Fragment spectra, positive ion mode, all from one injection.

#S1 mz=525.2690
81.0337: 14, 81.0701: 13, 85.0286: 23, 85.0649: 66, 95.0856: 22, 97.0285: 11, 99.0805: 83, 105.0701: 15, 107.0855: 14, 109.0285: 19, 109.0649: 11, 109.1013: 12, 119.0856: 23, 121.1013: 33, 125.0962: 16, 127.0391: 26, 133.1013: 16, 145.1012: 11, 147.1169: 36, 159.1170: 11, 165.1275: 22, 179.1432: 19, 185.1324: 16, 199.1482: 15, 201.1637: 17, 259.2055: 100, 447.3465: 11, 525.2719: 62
Composition C27H41O10+; not identified further. Confidence 0.96. RT = 612 s.
Assigned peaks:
  81.0337 C5H5O+
  81.0701 C6H9+
  85.0286 C4H5O2+
  85.0649 C5H9O+
  95.0856 C7H11+
  97.0285 C5H5O2+
  99.0805 C6H11O+
  105.0701 C8H9+
  107.0855 C8H11+
  109.0285 C6H5O2+
  109.0649 C7H9O+
  109.1013 C8H13+
  119.0856 C9H11+
  121.1013 C9H13+
  125.0962 C8H13O+
  127.0391 C6H7O3+
  133.1013 C10H13+
  145.1012 C11H13+
  147.1169 C11H15+
  159.1170 C12H15+
  165.1275 C11H17O+
  179.1432 C12H19O+
  185.1324 C14H17+
  199.1482 C15H19+
  201.1637 C15H21+
  259.2055 C18H27O+
  525.2719 C27H41O10+ precursor

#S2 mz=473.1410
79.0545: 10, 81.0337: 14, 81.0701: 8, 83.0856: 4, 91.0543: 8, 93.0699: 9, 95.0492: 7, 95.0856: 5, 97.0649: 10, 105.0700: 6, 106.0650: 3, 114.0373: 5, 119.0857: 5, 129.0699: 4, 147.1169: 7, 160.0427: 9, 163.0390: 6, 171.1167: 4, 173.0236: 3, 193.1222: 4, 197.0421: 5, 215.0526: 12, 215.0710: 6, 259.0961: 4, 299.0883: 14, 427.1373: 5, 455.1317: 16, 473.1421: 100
Likely formula C22H26O10 ([M+Na]+, ion C22H26NaO10+). Class: Organooxygen compounds. Confidence 0.95. RT = 623 s.
Assigned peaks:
  79.0545 C6H7+
  81.0337 C5H5O+
  81.0701 C6H9+
  83.0856 C6H11+
  91.0543 C7H7+
  93.0699 C7H9+
  95.0492 C6H7O+
  95.0856 C7H11+
  97.0649 C6H9O+
  105.0700 C8H9+
  119.0857 C9H11+
  129.0699 C10H9+
  147.1169 C11H15+
  163.0390 C9H7O3+
  171.1167 C13H15+
  193.1222 C12H17O2+
  197.0421 C7H10NaO5+
  215.0526 C7H12NaO6+
  215.0710 C13H11O3+
  259.0961 C15H15O4+
  299.0883 C15H16NaO5+ loss of C7H10O5
  427.1373 C21H24NaO8+ loss of CH2O2
  455.1317 C22H24NaO9+ loss of H2O
  473.1421 C22H26NaO10+ precursor

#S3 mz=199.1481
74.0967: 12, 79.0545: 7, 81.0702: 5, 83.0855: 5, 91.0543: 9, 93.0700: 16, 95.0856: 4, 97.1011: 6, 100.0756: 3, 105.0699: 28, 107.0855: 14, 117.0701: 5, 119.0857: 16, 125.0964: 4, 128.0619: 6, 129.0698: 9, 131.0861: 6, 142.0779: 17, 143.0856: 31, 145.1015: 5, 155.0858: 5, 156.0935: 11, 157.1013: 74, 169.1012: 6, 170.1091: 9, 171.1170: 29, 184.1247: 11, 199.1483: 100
Composition C15H19+; not identified further. Confidence 1.00. RT = 624 s.
Assigned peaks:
  79.0545 C6H7+ loss of C9H12
  81.0702 C6H9+ loss of C9H10
  83.0855 C6H11+ loss of C9H8
  91.0543 C7H7+ loss of C8H12
  93.0700 C7H9+ loss of C8H10
  95.0856 C7H11+ loss of C8H8
  97.1011 C7H13+ loss of C8H6
  105.0699 C8H9+ loss of C7H10
  107.0855 C8H11+ loss of C7H8
  117.0701 C9H9+ loss of C6H10
  119.0857 C9H11+ loss of C6H8
  129.0698 C10H9+ loss of C5H10
  131.0861 C10H11+ loss of C5H8
  142.0779 C11H10+•
  143.0856 C11H11+ loss of C4H8
  145.1015 C11H13+ loss of C4H6
  155.0858 C12H11+ loss of C3H8
  156.0935 C12H12+•
  157.1013 C12H13+ loss of C3H6
  169.1012 C13H13+ loss of C2H6
  170.1091 C13H14+•
  171.1170 C13H15+ loss of C2H4
  184.1247 C14H16+•
  199.1483 C15H19+ precursor

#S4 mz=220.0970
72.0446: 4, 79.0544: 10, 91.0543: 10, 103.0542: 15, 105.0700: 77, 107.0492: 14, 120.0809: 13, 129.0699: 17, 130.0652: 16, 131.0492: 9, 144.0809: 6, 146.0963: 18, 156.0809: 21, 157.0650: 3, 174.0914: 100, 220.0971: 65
Composition C12H14NO3+; not identified further. Class: Carboxylic acids and derivatives. Confidence 0.99. RT = 624 s.
Assigned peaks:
  72.0446 C3H6NO+ loss of C9H8O2
  79.0544 C6H7+ loss of C6H7NO3
  91.0543 C7H7+ loss of C5H7NO3
  103.0542 C8H7+ loss of C4H7NO3
  105.0700 C8H9+ loss of C4H5NO3
  107.0492 C7H7O+ loss of C5H7NO2
  120.0809 C8H10N+ loss of C4H4O3
  129.0699 C10H9+ loss of C2H5NO3
  130.0652 C9H8N+ loss of C3H6O3
  131.0492 C9H7O+ loss of C3H7NO2
  144.0809 C10H10N+ loss of C2H4O3
  146.0963 C10H12N+ loss of C2H2O3
  156.0809 C11H10N+ loss of CH2O2 + H2O
  174.0914 C11H12NO+ loss of CH2O2
  220.0971 C12H14NO3+ precursor

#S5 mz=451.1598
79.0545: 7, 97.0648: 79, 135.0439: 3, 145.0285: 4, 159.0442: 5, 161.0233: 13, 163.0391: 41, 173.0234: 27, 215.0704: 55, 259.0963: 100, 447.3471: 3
Ion formula probably C22H27O10+. Confidence 0.82. RT = 627 s.
Assigned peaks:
  79.0545 C6H7+
  97.0648 C6H9O+
  145.0285 C9H5O2+
  159.0442 C10H7O2+
  161.0233 C9H5O3+
  163.0391 C9H7O3+
  215.0704 C13H11O3+
  259.0963 C15H15O4+ loss of C7H12O6

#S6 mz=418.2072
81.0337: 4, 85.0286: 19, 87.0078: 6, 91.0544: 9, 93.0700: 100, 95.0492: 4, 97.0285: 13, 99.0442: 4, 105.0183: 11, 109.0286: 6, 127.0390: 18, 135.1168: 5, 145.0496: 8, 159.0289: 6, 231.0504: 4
Likely formula C19H28O9 ([M+NH4]+, ion C19H32NO9+). Confidence 0.94. RT = 630 s.
Assigned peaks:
  85.0286 C4H5O2+
  87.0078 C3H3O3+
  91.0544 C7H7+
  93.0700 C7H9+
  95.0492 C6H7O+
  97.0285 C5H5O2+
  105.0183 C3H5O4+
  109.0286 C6H5O2+
  127.0390 C6H7O3+
  135.1168 C10H15+
  145.0496 C6H9O4+
  159.0289 C6H7O5+

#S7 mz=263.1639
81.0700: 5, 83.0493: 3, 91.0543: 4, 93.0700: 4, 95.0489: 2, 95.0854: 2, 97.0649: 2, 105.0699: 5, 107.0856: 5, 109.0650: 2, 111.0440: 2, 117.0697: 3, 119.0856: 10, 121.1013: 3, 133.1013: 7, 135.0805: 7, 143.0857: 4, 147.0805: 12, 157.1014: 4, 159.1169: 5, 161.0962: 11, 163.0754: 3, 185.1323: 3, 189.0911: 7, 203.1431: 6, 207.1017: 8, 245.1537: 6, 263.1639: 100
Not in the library, but it fragments like Rupestonic acid (C=C(C(=O)O)C1CCC(C)C2CC(=O)C(C)=C2C1) offset by +14.0157 = +CH2. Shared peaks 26, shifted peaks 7. Formula C16H22O3, [M+H]+. The scaffold is a hypothesis. RT = 635 s.
Assigned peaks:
  81.0700 C6H9+ loss of C10H14O3
  83.0493 C5H7O+ loss of C11H16O2
  91.0543 C7H7+ loss of C9H16O3
  93.0700 C7H9+ loss of C9H14O3
  95.0489 C6H7O+ loss of C10H16O2
  95.0854 C7H11+ loss of C9H12O3
  97.0649 C6H9O+ loss of C10H14O2
  105.0699 C8H9+ loss of C8H14O3
  107.0856 C8H11+ loss of C8H12O3
  109.0650 C7H9O+ loss of C9H14O2
  117.0697 C9H9+ loss of C7H14O3
  119.0856 C9H11+ loss of C7H12O3
  121.1013 C9H13+ loss of C7H10O3
  133.1013 C10H13+ loss of C6H10O3
  135.0805 C9H11O+ loss of C7H12O2
  143.0857 C11H11+ loss of C5H12O3
  147.0805 C10H11O+ loss of C6H12O2
  157.1014 C12H13+ loss of C4H10O3
  159.1169 C12H15+ loss of C4H8O3
  161.0962 C11H13O+ loss of C5H10O2
  185.1323 C14H17+ loss of C2H6O3
  189.0911 C12H13O2+ loss of C4H10O
  203.1431 C14H19O+ loss of C2H4O2
  245.1537 C16H21O2+ loss of H2O
  263.1639 C16H23O3+ precursor

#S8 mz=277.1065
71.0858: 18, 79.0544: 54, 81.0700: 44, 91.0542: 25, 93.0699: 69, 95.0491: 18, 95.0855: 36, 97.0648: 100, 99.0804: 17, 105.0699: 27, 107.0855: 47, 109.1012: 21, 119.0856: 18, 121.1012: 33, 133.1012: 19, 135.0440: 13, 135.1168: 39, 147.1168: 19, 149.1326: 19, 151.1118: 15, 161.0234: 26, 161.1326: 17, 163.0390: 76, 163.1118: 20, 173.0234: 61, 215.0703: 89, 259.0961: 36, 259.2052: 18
Composition C15H17O5+; not identified further. Confidence 0.96. RT = 636 s.
Assigned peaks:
  71.0858 C5H11+
  79.0544 C6H7+ loss of C9H10O5
  81.0700 C6H9+ loss of C9H8O5
  91.0542 C7H7+ loss of C8H10O5
  93.0699 C7H9+ loss of C8H8O5
  95.0491 C6H7O+ loss of C9H10O4
  95.0855 C7H11+ loss of C8H6O5
  97.0648 C6H9O+ loss of C9H8O4
  99.0804 C6H11O+ loss of C9H6O4
  105.0699 C8H9+ loss of C7H8O5
  107.0855 C8H11+ loss of C7H6O5
  109.1012 C8H13+ loss of C7H4O5
  119.0856 C9H11+ loss of C6H6O5
  121.1012 C9H13+ loss of C6H4O5
  133.1012 C10H13+ loss of C5H4O5
  135.0440 C8H7O2+ loss of C7H10O3
  147.1168 C11H15+ loss of C4H2O5
  161.0234 C9H5O3+ loss of C6H12O2
  161.1326 C12H17+ loss of C3O5
  163.0390 C9H7O3+ loss of C6H10O2
  163.1118 C11H15O+ loss of C4H2O4
  215.0703 C13H11O3+ loss of C2H6O2
  259.0961 C15H15O4+ loss of H2O

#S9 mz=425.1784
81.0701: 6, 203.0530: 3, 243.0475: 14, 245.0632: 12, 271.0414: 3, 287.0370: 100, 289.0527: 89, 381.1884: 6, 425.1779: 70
Likely formula C19H30O9 ([M+Na]+, ion C19H30NaO9+). Confidence 0.98. RT = 643 s.
Assigned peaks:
  81.0701 C6H9+
  243.0475 C8H12NaO7+ loss of C11H18O2
  245.0632 C8H14NaO7+ loss of C11H16O2
  287.0370 C9H12NaO9+ loss of C10H18
  289.0527 C9H14NaO9+ loss of C10H16
  381.1884 C18H30NaO7+ loss of CO2
  425.1779 C19H30NaO9+ precursor
Chance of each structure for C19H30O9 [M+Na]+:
  C=CC(C)(CCC=C(C)C)OC1OC(COC(=O)CC(=O)O)C(O)C(O)C1O (49%)
  CC(C)=CCCC(C)=CCOC1OC(COC(=O)CC(=O)O)C(O)C(O)C1O (18%)
  none of these (33%)

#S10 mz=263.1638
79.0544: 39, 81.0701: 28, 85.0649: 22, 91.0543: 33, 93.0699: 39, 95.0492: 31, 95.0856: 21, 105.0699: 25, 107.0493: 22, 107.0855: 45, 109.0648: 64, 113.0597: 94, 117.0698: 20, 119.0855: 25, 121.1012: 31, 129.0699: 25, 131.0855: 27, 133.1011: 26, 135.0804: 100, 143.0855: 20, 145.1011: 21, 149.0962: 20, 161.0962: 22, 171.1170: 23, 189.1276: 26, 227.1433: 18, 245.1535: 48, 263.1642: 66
Composition C16H23O3+; not identified further. Confidence 1.00. RT = 680 s.
Assigned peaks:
  79.0544 C6H7+ loss of C10H16O3
  81.0701 C6H9+ loss of C10H14O3
  85.0649 C5H9O+ loss of C11H14O2
  91.0543 C7H7+ loss of C9H16O3
  93.0699 C7H9+ loss of C9H14O3
  95.0492 C6H7O+ loss of C10H16O2
  95.0856 C7H11+ loss of C9H12O3
  105.0699 C8H9+ loss of C8H14O3
  107.0493 C7H7O+ loss of C9H16O2
  107.0855 C8H11+ loss of C8H12O3
  109.0648 C7H9O+ loss of C9H14O2
  113.0597 C6H9O2+ loss of C10H14O
  117.0698 C9H9+ loss of C7H14O3
  119.0855 C9H11+ loss of C7H12O3
  121.1012 C9H13+ loss of C7H10O3
  129.0699 C10H9+ loss of C6H14O3
  131.0855 C10H11+ loss of C6H12O3
  133.1011 C10H13+ loss of C6H10O3
  135.0804 C9H11O+ loss of C7H12O2
  143.0855 C11H11+ loss of C5H12O3
  145.1011 C11H13+ loss of C5H10O3
  149.0962 C10H13O+ loss of C6H10O2
  161.0962 C11H13O+ loss of C5H10O2
  171.1170 C13H15+ loss of C3H8O3
  189.1276 C13H17O+ loss of C3H6O2
  227.1433 C16H19O+ loss of 2 H2O
  245.1535 C16H21O2+ loss of H2O
  263.1642 C16H23O3+ precursor

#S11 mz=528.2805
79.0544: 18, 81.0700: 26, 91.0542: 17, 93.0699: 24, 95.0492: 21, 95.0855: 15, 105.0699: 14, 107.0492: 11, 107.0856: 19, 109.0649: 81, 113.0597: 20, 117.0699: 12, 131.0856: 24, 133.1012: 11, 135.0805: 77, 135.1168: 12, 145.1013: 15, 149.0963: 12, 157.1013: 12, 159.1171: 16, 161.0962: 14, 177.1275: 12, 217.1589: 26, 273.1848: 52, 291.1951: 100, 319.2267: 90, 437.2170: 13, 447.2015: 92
Likely formula C26H38O10 ([M+NH4]+, ion C26H42NO10+). Confidence 0.99. RT = 698 s.
Assigned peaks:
  79.0544 C6H7+
  81.0700 C6H9+
  91.0542 C7H7+
  93.0699 C7H9+
  95.0492 C6H7O+
  95.0855 C7H11+
  105.0699 C8H9+
  107.0492 C7H7O+
  107.0856 C8H11+
  109.0649 C7H9O+
  113.0597 C6H9O2+
  117.0699 C9H9+
  131.0856 C10H11+
  133.1012 C10H13+
  135.0805 C9H11O+
  135.1168 C10H15+
  145.1013 C11H13+
  149.0963 C10H13O+
  157.1013 C12H13+
  159.1171 C12H15+
  161.0962 C11H13O+
  177.1275 C12H17O+
  217.1589 C15H21O+
  273.1848 C18H25O2+
  291.1951 C18H27O3+
  319.2267 C20H31O3+
  437.2170 C23H33O8+ loss of C3H9NO2
  447.2015 C24H31O8+ loss of C2H11NO2

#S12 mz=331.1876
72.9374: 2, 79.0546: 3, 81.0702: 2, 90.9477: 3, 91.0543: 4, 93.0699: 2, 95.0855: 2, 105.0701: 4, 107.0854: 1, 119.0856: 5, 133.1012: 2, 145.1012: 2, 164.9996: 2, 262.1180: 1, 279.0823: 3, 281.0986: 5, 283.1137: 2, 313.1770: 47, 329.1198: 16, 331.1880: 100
Likely formula C18H28O4 ([M+Na]+, ion C18H28NaO4+). Confidence 0.91. RT = 714 s.
Assigned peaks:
  79.0546 C6H7+
  81.0702 C6H9+
  91.0543 C7H7+
  93.0699 C7H9+
  105.0701 C8H9+
  119.0856 C9H11+
  133.1012 C10H13+ loss of C8H15NaO4
  313.1770 C18H26NaO3+ loss of H2O
  331.1880 C18H28NaO4+ precursor

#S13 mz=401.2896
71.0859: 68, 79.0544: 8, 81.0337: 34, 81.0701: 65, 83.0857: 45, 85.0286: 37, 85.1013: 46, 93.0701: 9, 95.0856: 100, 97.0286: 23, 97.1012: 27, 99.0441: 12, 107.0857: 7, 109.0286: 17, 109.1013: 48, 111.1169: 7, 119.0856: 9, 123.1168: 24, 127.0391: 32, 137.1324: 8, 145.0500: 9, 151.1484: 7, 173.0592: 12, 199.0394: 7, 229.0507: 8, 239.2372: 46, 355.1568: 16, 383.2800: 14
Composition C22H41O6+; not identified further. Confidence 1.00. RT = 716 s.
Assigned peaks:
  71.0859 C5H11+
  79.0544 C6H7+
  81.0337 C5H5O+
  81.0701 C6H9+
  83.0857 C6H11+
  85.0286 C4H5O2+
  85.1013 C6H13+
  93.0701 C7H9+
  95.0856 C7H11+
  97.0286 C5H5O2+
  97.1012 C7H13+
  99.0441 C5H7O2+
  107.0857 C8H11+
  109.0286 C6H5O2+
  109.1013 C8H13+
  111.1169 C8H15+
  119.0856 C9H11+
  123.1168 C9H15+
  127.0391 C6H7O3+
  137.1324 C10H17+
  145.0500 C6H9O4+
  151.1484 C11H19+
  173.0592 C11H9O2+
  239.2372 C16H31O+ loss of C6H10O5
  383.2800 C22H39O5+ loss of H2O

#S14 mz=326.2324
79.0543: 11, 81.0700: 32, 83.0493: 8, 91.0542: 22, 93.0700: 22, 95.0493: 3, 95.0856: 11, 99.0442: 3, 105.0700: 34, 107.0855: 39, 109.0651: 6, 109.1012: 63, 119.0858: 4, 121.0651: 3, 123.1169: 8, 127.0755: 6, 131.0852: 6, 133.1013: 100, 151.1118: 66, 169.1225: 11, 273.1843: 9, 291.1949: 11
Composition C18H32NO4+; not identified further. Confidence 1.00. RT = 717 s.
Assigned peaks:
  79.0543 C6H7+
  81.0700 C6H9+
  83.0493 C5H7O+
  91.0542 C7H7+
  93.0700 C7H9+
  95.0856 C7H11+
  105.0700 C8H9+
  107.0855 C8H11+
  109.0651 C7H9O+
  109.1012 C8H13+
  123.1169 C9H15+
  127.0755 C7H11O2+ loss of C11H21NO2
  131.0852 C10H11+ loss of C8H21NO4
  133.1013 C10H13+ loss of C8H19NO4
  151.1118 C10H15O+ loss of C8H17NO3
  169.1225 C10H17O2+ loss of C8H15NO2
  273.1843 C18H25O2+ loss of 2 H2O + NH3
  291.1949 C18H27O3+ loss of H2O + NH3

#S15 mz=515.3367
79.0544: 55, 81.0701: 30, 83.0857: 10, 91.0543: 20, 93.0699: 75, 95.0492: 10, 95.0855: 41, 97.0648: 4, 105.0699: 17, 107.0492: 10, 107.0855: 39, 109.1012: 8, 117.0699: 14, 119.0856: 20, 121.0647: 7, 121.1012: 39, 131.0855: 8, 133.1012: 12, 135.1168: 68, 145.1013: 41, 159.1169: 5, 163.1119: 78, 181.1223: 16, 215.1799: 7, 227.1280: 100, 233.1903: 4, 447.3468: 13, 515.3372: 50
Composition C31H47O6+; not identified further. Confidence 0.93. RT = 742 s.
Assigned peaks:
  79.0544 C6H7+
  81.0701 C6H9+
  83.0857 C6H11+
  91.0543 C7H7+
  93.0699 C7H9+
  95.0492 C6H7O+
  95.0855 C7H11+
  97.0648 C6H9O+
  105.0699 C8H9+
  107.0492 C7H7O+
  107.0855 C8H11+
  109.1012 C8H13+
  117.0699 C9H9+
  119.0856 C9H11+
  121.0647 C8H9O+
  121.1012 C9H13+
  131.0855 C10H11+
  133.1012 C10H13+
  135.1168 C10H15+
  145.1013 C11H13+
  159.1169 C12H15+
  163.1119 C11H15O+
  181.1223 C11H17O2+
  215.1799 C16H23+
  227.1280 C12H19O4+
  233.1903 C16H25O+
  515.3372 C31H47O6+ precursor

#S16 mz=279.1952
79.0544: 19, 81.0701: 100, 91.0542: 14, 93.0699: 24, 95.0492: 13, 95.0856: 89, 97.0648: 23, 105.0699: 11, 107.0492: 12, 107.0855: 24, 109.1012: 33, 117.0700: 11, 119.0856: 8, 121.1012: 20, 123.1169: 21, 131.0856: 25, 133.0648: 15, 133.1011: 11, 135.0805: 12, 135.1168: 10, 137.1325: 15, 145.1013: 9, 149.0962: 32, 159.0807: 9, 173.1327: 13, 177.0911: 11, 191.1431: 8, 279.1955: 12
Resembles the [M+H-H2O]+ spectrum of FA 17:2;O (m/z 265.2162); the precursor differs by +O -H2. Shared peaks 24, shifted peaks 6. Ion formula C17H27O3+. Most simply CH2 oxidized to a carbonyl, position undetermined. The link is tentative. RT = 744 s.
Assigned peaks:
  79.0544 C6H7+
  81.0701 C6H9+ loss of C11H18O3
  91.0542 C7H7+ loss of C10H20O3
  93.0699 C7H9+ loss of C10H18O3
  95.0492 C6H7O+ loss of C11H20O2
  95.0856 C7H11+ loss of C10H16O3
  97.0648 C6H9O+ loss of C11H18O2
  105.0699 C8H9+ loss of C9H18O3
  107.0492 C7H7O+ loss of C10H20O2
  107.0855 C8H11+ loss of C9H16O3
  109.1012 C8H13+ loss of C9H14O3
  117.0700 C9H9+ loss of C8H18O3
  119.0856 C9H11+ loss of C8H16O3
  121.1012 C9H13+ loss of C8H14O3
  123.1169 C9H15+ loss of C8H12O3
  131.0856 C10H11+ loss of C7H16O3
  133.0648 C9H9O+ loss of C8H18O2
  133.1011 C10H13+ loss of C7H14O3
  135.0805 C9H11O+ loss of C8H16O2
  135.1168 C10H15+ loss of C7H12O3
  137.1325 C10H17+ loss of C7H10O3
  145.1013 C11H13+ loss of C6H14O3
  149.0962 C10H13O+ loss of C7H14O2
  173.1327 C13H17+ loss of C4H10O3
  177.0911 C11H13O2+ loss of C6H14O
  191.1431 C13H19O+ loss of C4H8O2
  279.1955 C17H27O3+ precursor

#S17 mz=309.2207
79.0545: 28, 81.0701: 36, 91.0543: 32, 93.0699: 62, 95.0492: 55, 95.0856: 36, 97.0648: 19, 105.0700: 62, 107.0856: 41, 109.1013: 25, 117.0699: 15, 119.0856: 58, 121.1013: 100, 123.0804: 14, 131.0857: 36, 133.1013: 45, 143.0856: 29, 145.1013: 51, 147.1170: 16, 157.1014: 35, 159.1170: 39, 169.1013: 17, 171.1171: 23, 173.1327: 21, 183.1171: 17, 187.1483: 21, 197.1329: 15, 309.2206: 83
Composition C22H29O+; not identified further. Confidence 0.97. RT = 747 s.
Assigned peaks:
  79.0545 C6H7+
  81.0701 C6H9+
  91.0543 C7H7+
  93.0699 C7H9+
  95.0492 C6H7O+
  95.0856 C7H11+
  97.0648 C6H9O+
  105.0700 C8H9+
  107.0856 C8H11+
  109.1013 C8H13+
  117.0699 C9H9+ loss of C13H20O
  119.0856 C9H11+ loss of C13H18O
  121.1013 C9H13+ loss of C13H16O
  123.0804 C8H11O+ loss of C14H18
  131.0857 C10H11+ loss of C12H18O
  133.1013 C10H13+ loss of C12H16O
  143.0856 C11H11+ loss of C11H18O
  145.1013 C11H13+ loss of C11H16O
  147.1170 C11H15+ loss of C11H14O
  157.1014 C12H13+ loss of C10H16O
  159.1170 C12H15+ loss of C10H14O
  169.1013 C13H13+ loss of C9H16O
  171.1171 C13H15+ loss of C9H14O
  173.1327 C13H17+ loss of C9H12O
  183.1171 C14H15+ loss of C8H14O
  187.1483 C14H19+ loss of C8H10O
  197.1329 C15H17+ loss of C7H12O
  309.2206 C22H29O+ precursor

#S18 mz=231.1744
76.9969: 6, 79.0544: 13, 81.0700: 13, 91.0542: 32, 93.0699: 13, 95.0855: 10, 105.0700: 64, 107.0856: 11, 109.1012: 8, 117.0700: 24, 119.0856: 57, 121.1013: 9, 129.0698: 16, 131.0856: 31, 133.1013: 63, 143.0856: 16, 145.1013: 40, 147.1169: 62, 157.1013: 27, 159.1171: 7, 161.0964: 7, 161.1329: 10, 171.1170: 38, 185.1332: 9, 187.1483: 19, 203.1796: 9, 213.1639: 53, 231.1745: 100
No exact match. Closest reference: 5-hydroxyculmorin, CC1(C)C(O)CCC2(C)C3C(O)CC2(C)C(O)C31 ([M+H-2H2O]+ 219.1743), shifted by +12.0000 (+C). (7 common, 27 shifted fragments) Ion formula C16H23O+. The scaffold is a hypothesis. RT = 753 s.
Assigned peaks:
  79.0544 C6H7+ loss of C10H16O
  81.0700 C6H9+ loss of C10H14O
  91.0542 C7H7+ loss of C9H16O
  93.0699 C7H9+ loss of C9H14O
  95.0855 C7H11+ loss of C9H12O
  105.0700 C8H9+ loss of C8H14O
  107.0856 C8H11+ loss of C8H12O
  109.1012 C8H13+ loss of C8H10O
  117.0700 C9H9+ loss of C7H14O
  119.0856 C9H11+ loss of C7H12O
  121.1013 C9H13+ loss of C7H10O
  129.0698 C10H9+ loss of C6H14O
  131.0856 C10H11+ loss of C6H12O
  133.1013 C10H13+ loss of C6H10O
  143.0856 C11H11+ loss of C5H12O
  145.1013 C11H13+ loss of C5H10O
  147.1169 C11H15+ loss of C5H8O
  157.1013 C12H13+ loss of C4H10O
  159.1171 C12H15+ loss of C4H8O
  161.0964 C11H13O+ loss of C5H10
  161.1329 C12H17+ loss of C4H6O
  171.1170 C13H15+ loss of C3H8O
  185.1332 C14H17+ loss of C2H6O
  187.1483 C14H19+ loss of C2H4O
  203.1796 C15H23+ loss of CO
  213.1639 C16H21+ loss of H2O
  231.1745 C16H23O+ precursor

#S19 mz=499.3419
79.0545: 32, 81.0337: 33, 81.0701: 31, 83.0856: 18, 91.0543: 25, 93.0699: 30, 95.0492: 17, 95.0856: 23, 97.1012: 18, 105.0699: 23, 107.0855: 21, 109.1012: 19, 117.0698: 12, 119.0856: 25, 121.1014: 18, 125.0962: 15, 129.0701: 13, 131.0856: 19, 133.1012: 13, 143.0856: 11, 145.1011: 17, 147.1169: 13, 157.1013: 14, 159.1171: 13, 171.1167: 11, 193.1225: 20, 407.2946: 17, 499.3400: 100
Composition C31H47O5+; not identified further. Class: Steroids and steroid derivatives. Confidence 0.99. RT = 754 s.
Assigned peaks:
  79.0545 C6H7+
  81.0337 C5H5O+
  81.0701 C6H9+
  83.0856 C6H11+
  91.0543 C7H7+
  93.0699 C7H9+
  95.0492 C6H7O+
  95.0856 C7H11+
  97.1012 C7H13+
  105.0699 C8H9+
  107.0855 C8H11+
  109.1012 C8H13+
  117.0698 C9H9+
  119.0856 C9H11+
  121.1014 C9H13+
  125.0962 C8H13O+
  129.0701 C10H9+
  131.0856 C10H11+
  133.1012 C10H13+
  143.0856 C11H11+
  145.1011 C11H13+
  147.1169 C11H15+
  157.1013 C12H13+
  159.1171 C12H15+
  171.1167 C13H15+
  193.1225 C12H17O2+
  407.2946 C28H39O2+ loss of C3H8O3
  499.3400 C31H47O5+ precursor

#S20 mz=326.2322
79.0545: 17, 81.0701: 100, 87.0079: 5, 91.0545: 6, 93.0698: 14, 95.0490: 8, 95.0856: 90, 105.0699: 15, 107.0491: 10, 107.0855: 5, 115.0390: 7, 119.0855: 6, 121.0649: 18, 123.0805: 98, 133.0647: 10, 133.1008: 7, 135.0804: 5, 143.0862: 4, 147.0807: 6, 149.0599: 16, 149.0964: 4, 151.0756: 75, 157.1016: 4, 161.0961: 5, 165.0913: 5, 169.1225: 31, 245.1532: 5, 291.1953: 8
Composition C18H32NO4+; not identified further. Confidence 0.99. RT = 754 s.
Assigned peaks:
  79.0545 C6H7+
  81.0701 C6H9+
  87.0079 C3H3O3+
  91.0545 C7H7+
  93.0698 C7H9+
  95.0490 C6H7O+
  95.0856 C7H11+
  105.0699 C8H9+
  107.0491 C7H7O+
  107.0855 C8H11+
  115.0390 C5H7O3+
  119.0855 C9H11+
  121.0649 C8H9O+
  123.0805 C8H11O+
  133.0647 C9H9O+ loss of C9H23NO3
  133.1008 C10H13+ loss of C8H19NO4
  135.0804 C9H11O+ loss of C9H21NO3
  147.0807 C10H11O+ loss of C8H21NO3
  149.0599 C9H9O2+ loss of C9H23NO2
  151.0756 C9H11O2+ loss of C9H21NO2
  157.1016 C12H13+ loss of C6H19NO4
  161.0961 C11H13O+ loss of C7H19NO3
  165.0913 C10H13O2+ loss of C8H19NO2
  169.1225 C10H17O2+ loss of C8H15NO2
  245.1532 C16H21O2+ loss of C2H11NO2
  291.1953 C18H27O3+ loss of H2O + NH3

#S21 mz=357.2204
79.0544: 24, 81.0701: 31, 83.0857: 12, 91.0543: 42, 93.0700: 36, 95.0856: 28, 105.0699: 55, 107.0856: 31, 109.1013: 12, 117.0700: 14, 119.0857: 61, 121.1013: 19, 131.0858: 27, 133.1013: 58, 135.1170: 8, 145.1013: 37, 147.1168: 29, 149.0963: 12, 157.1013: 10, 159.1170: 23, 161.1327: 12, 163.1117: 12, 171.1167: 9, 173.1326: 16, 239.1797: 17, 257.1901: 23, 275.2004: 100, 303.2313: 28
Formula only (level 4): C21H34O2, [M+K]+. RT = 761 s.
Assigned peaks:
  79.0544 C6H7+
  81.0701 C6H9+
  83.0857 C6H11+
  91.0543 C7H7+
  93.0700 C7H9+
  95.0856 C7H11+
  105.0699 C8H9+
  107.0856 C8H11+
  109.1013 C8H13+
  117.0700 C9H9+
  119.0857 C9H11+
  121.1013 C9H13+
  131.0858 C10H11+
  133.1013 C10H13+
  135.1170 C10H15+
  145.1013 C11H13+
  147.1168 C11H15+
  149.0963 C10H13O+
  157.1013 C12H13+
  159.1170 C12H15+ loss of C9H19KO2
  161.1327 C12H17+ loss of C9H17KO2
  163.1117 C11H15O+ loss of C10H19KO
  171.1167 C13H15+ loss of C8H19KO2
  173.1326 C13H17+ loss of C8H17KO2
  239.1797 C18H23+ loss of C3H11KO2
  257.1901 C18H25O+ loss of C3H9KO
  275.2004 C18H27O2+ loss of C3H7K
  303.2313 C20H31O2+ loss of CH3K

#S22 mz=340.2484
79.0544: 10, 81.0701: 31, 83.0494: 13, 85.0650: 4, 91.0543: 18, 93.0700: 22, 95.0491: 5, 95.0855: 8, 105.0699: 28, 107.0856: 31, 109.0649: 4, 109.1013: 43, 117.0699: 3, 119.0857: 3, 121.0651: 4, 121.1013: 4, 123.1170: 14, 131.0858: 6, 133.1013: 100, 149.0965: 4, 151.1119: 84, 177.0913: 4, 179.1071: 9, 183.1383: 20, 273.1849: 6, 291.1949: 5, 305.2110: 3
Composition C19H34NO4+; not identified further. Confidence 1.00. RT = 775 s.
Assigned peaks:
  79.0544 C6H7+
  81.0701 C6H9+
  83.0494 C5H7O+
  91.0543 C7H7+
  93.0700 C7H9+
  95.0491 C6H7O+
  95.0855 C7H11+
  105.0699 C8H9+
  107.0856 C8H11+
  109.1013 C8H13+
  121.1013 C9H13+
  123.1170 C9H15+
  131.0858 C10H11+
  133.1013 C10H13+
  151.1119 C10H15O+ loss of C9H19NO3
  179.1071 C11H15O2+ loss of C8H19NO2
  183.1383 C11H19O2+ loss of C8H15NO2
  273.1849 C18H25O2+ loss of CH9NO2
  291.1949 C18H27O3+ loss of CH7NO

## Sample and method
Sample origin: Solanum lycopersicum
MS platform: Q Exactive
Sample metadata: method: Scherzo column, positive ESI, Q Exactive; extract: methanol-water (1:1); material: Leaves
Study: Tomato Endophyte Positive Mode
MassIVE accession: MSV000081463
